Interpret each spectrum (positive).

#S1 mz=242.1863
strong (>30%): 83.0605 [C4H7N2+] 225.1599 [C12H21N2O2+ loss of NH3] 242.1864 [precursor]
medium (5-30%): 84.0809 [C5H10N+] 86.0965 [C5H12N+] 112.0757 [C6H10NO+] 113.1073 [C6H13N2+] 129.1022 [C6H13N2O+] 141.1022 [C7H13N2O+] 169.0972 [C8H13N2O2+ loss of C4H11N] 196.1445 [C10H18N3O+ loss of C2H6O] 197.1648 [C11H21N2O+ loss of CH3NO]
weak (<5%): 85.0397 [C3H5N2O+] 113.0345 152.1434
Best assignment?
Tentative composition C12H24N3O2+. Observed at 33 s.
Ranked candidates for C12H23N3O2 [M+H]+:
3-(4-aminobutyl)-6-(2-methylpropyl)piperazine-2,5-dione, CC(C)CC1NC(=O)C(CCCCN)NC1=O, p=28%
3-(4-aminobutyl)-6-[(2S)-butan-2-yl]piperazine-2,5-dione, CCC(C)C1NC(=O)C(CCCCN)NC1=O (in silico), p=4%
something else, p=68%

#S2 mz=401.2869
strong (>30%): 86.0965 [C5H12N+] 175.1191 [C6H15N4O2+] 401.2873 [precursor]
medium (5-30%): 116.0706 [C5H10NO2+] 156.1133 [C7H14N3O+] 158.0926 [C6H12N3O2+] 199.1806 [C11H23N2O+] 227.1758 [C12H23N2O2+] 271.1762 [C12H23N4O3+] 302.1340 366.2500 [C18H32N5O3+ loss of H2O + NH3]
weak (<5%): 112.0870 [C5H10N3+] 115.0868 [C5H11N2O+] 127.0867 130.0976 [C5H12N3O+] 155.0820 [C7H11N2O2+] 245.1135 384.2611 [C18H34N5O4+ loss of NH3]
Best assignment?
isoleucylleucylarginine, CCC(C)C(N)C(=O)NC(CC(C)C)C(=O)NC(CCCN=C(N)N)C(=O)O or a close isomer (C18H36N6O4, [M+H]+). Observed at 35 s.
Ranked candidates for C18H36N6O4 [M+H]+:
leucylleucylarginine, CC(C)CC(N)C(=O)NC(CC(C)C)C(=O)NC(CCCN=C(N)N)C(=O)O, p=30%
isoleucylleucylarginine, CCC(C)C(N)C(=O)NC(CC(C)C)C(=O)NC(CCCN=C(N)N)C(=O)O, p=4%
leucylisoleucylarginine, CCC(C)C(NC(=O)C(N)CC(C)C)C(=O)NC(CCCN=C(N)N)C(=O)O, p=3%
something else, p=63%

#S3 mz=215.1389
strong (>30%): 116.0707 [C5H10NO2+ loss of C5H9NO] 215.1393 [precursor]
medium (5-30%): 86.0965 [C5H12N+] 169.1337 [C9H17N2O+ loss of CH2O2] 187.1442 [C9H19N2O2+ loss of CO]
weak (<5%): 84.0445 [C4H6NO+] 101.0710 [C4H9N2O+] 132.1017 142.1224 170.1179
Annotation?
Ion formula C10H19N2O3+; adduct and structure open. Observed at 31 s.

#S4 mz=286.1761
strong (>30%): 86.0965 [C5H12N+] 116.0706 [C5H10NO2+] 143.1180 [C7H15N2O+] 183.1493 [C10H19N2O+]
medium (5-30%): 84.0808 [C5H10N+] 141.1024 [C7H13N2O+] 169.0974 [C8H13N2O2+] 171.1128 [C8H15N2O2+] 173.0922 [C7H13N2O3+] 189.1233 [C8H17N2O3+ loss of C5H7NO] 211.1443 [C11H19N2O2+ loss of C2H5NO2] 215.1392 [C10H19N2O3+ loss of C3H5NO] 286.1765 [precursor]
weak (<5%): 130.0497 [C5H8NO3+] 187.1077 [C8H15N2O3+ loss of C5H9NO] 201.0874 [C8H13N2O4+ loss of C5H11N] 227.1032 258.1565
What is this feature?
C13H24N3O4+; most likely C13H23N3O4 as [M+H]+. No structure assigned. Observed at 33 s.
Ranked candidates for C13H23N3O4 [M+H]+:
CC(C)CC(N)C(=O)NCC(=O)N1CCCC1C(=O)O, p=21%
Ile-Gly-Pro, CCC(C)C(N)C(=O)NCC(=O)N1CCCC1C(=O)O, p=5%
something else, p=74%

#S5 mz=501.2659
strong (>30%): 86.0965 [C5H12N+] 157.1337 [C8H17N2O+] 203.1026 [C8H15N2O4+]
medium (5-30%): 87.0554 [C3H7N2O+] 185.1284 [C9H17N2O2+] 187.1077 [C8H15N2O3+] 195.0764 [C9H11N2O3+] 212.1031 [C9H14N3O3+] 241.0819 [C10H13N2O5+] 283.0921 [C12H15N2O6+] 299.1343 [C12H19N4O5+] 299.1706 300.1185 [C12H18N3O6+] 317.1454 [C12H21N4O6+] 441.1977 [C19H29N4O8+ loss of C2H8N2]
weak (<5%): 185.0928 [C8H13N2O3+] 256.1293 [C11H18N3O4+] 282.1079 [C12H16N3O5+]
What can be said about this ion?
C21H37N6O8+; most likely C21H36N6O8 as [M+H]+. No structure assigned. Observed at 33 s.

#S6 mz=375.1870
strong (>30%): 84.0809 [C5H10N+] 86.0966 [C5H12N+] 129.1022 [C6H13N2O+] 144.0656 [C6H10NO3+] 161.1286 [C7H17N2O2+] 162.0761 [C6H12NO4+] 169.0973 [C8H13N2O2+] 187.1441 [C9H19N2O2+] 197.0921 [C9H13N2O3+] 214.1187 [C9H16N3O3+] 242.0660 [C10H12NO6+] 259.0923 [C10H15N2O6+] 276.1186 [C10H18N3O6+ loss of C5H9NO]
medium (5-30%): 144.1020 [C7H14NO2+] 196.0605 [C9H10NO4+] 199.0713 [C8H11N2O4+] 217.0822 [C8H13N2O5+] 312.1547 [C14H22N3O5+ loss of CH5NO2]
Which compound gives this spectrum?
C15H27N4O7+; most likely C15H26N4O7 as [M+H]+. No structure assigned. Observed at 32 s.

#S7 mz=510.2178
strong (>30%): 120.0808 [C8H10N+] 165.1024 [C9H13N2O+] 276.1339 [C14H18N3O3+]
medium (5-30%): 129.1022 [C6H13N2O+] 148.0603 [C5H10NO4+] 242.0819 [C14H12NO3+] 259.1075 [C14H15N2O3+]
weak (<5%): 84.0443 84.0809 102.0551 110.0713 130.0497 131.0489 136.0756 [C8H10NO+] 186.0909 217.0818 [C8H13N2O5+] 235.0903 363.1662
Which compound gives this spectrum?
C22H32N5O9+; most likely C22H31N5O9 as [M+H]+. No structure assigned. Observed at 36 s.
Ranked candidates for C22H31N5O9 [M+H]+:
NC(=O)CCC(NC(=O)C(N)Cc1ccccc1)C(=O)NC(CO)C(=O)NC(CCC(=O)O)C(=O)O (in silico), p=22%
something else, p=78%

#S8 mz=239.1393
strong (>30%): 110.0601 [C6H8NO+] 127.0866 [C6H11N2O+] 151.0867 [C8H11N2O+ loss of C4H8O2] 169.0973 [C8H13N2O2+ loss of C4H6O] 180.1020 [C10H14NO2+ loss of C2H5NO] 197.1285 [C10H17N2O2+ loss of C2H2O] 239.1390 [precursor]
medium (5-30%): 82.0653 [C5H8N+] 83.0493 [C5H7O+] 109.0761 [C6H9N2+] 128.0708 [C6H10NO2+] 138.0914 [C8H12NO+] 152.0708 [C8H10NO2+ loss of C4H9NO] 152.1070 [C9H14NO+ loss of C3H5NO2] 156.1022 [C8H14NO2+ loss of C4H5NO] 179.1179 [C10H15N2O+ loss of C2H4O2] 221.1287 [C12H17N2O2+ loss of H2O]
weak (<5%): 167.1177
Annotation?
Ion formula C12H19N2O3+; adduct and structure open. Observed at 32 s.

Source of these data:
Sample origin: Bacillus subtilis
MS platform: Q-Exactive
Sample: genotype: wild type
Dataset: SystemWide MS course MZmine-GNPS tutorial Test Data
MassIVE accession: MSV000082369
